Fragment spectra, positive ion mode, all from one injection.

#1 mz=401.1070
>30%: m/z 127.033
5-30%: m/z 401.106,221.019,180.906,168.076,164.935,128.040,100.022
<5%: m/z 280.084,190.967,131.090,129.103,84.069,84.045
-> Unassigned. Retention 0.8 min.

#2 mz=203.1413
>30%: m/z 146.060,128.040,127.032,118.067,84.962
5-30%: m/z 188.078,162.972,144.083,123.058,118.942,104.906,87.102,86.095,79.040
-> Not annotated. Retention 2.1 min.

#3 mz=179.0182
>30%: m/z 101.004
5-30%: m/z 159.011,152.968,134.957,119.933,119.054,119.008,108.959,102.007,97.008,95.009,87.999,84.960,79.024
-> No confident match or formula. Retention 2.0 min.

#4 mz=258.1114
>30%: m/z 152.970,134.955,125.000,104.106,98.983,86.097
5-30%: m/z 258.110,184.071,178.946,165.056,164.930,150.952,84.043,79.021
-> Composition C8H21NO6P+; not identified further. Retention 0.8 min.
Peaks: 84.043 = C4H6NO+; 86.097 = C5H12N+; 98.983 = H4O4P+; 104.106 = C5H14NO+; 125.000 = C2H6O4P+; 258.110 = C8H21NO6P+ precursor

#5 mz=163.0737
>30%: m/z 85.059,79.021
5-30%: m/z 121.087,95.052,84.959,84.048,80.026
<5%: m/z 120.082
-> Unknown. Retention 0.6 min.

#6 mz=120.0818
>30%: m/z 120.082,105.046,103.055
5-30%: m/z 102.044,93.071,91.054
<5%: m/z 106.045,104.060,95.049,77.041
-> Composition C8H10N+; not identified further. Retention 0.9 min.
Peaks: 91.054 = C7H7+; 93.071 = C7H9+; 103.055 = C8H7+; 120.082 = C8H10N+ precursor

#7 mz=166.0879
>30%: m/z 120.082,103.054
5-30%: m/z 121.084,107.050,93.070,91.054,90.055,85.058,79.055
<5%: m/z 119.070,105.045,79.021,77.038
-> [M+H]+, C9H11NO2, NC(Cc1ccccc1)C(=O)O, Phenylalanine [level 2]. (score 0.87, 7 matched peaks). Retention 0.6 min.
Peaks: 79.055 = C6H7+ from *c1ccccc1; 91.054 = C7H7+ benzyl/tropylium; 93.070 = C7H9+ from *Cc1ccccc1; 103.054 = C8H7+; 107.050 = C7H7O+; 120.082 = C8H10N+ phenylalanine immonium

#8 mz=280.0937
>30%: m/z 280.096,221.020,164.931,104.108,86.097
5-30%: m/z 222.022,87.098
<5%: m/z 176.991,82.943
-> Glycero-3-phosphocholine, C[N+](C)(C)CCOP(=O)([O-])OCC(O)CO; C8H20NO6P, [M+Na]+. No standard was run. Retention 0.3 min.
Peaks: 86.097 = C5H12N+; 104.108 = C5H14NO+ choline; 221.020 = C5H11NaO6P+ from *CCOP(=O)([O-])OCC(O)CO
Structure candidates for C8H20NO6P [M+Na]+, most likely first: Glycero-3-phosphocholine, C[N+](C)(C)CCOP(=O)([O-])OCC(O)CO, p=96%; not listed, p=4%

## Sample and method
Organism: Mus musculus
Acquired on: maXis
Preparation in this study: Tissue homogenized with a bead in 50% methanol (aqueous), then 3:1 dichloromethane:methanol (organic). Kinetex C8 column, water/acetonitrile with 0.1% formic acid, maXis Impact HD QTOF, positive mode, data-dependent MS/MS.
Study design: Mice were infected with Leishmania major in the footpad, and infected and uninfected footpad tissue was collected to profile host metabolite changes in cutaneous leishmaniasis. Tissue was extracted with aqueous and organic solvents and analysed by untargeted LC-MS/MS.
This injection: material: footpad tissue
Dataset: Molecular changes associated with cutaneous leishmaniasis
Tags: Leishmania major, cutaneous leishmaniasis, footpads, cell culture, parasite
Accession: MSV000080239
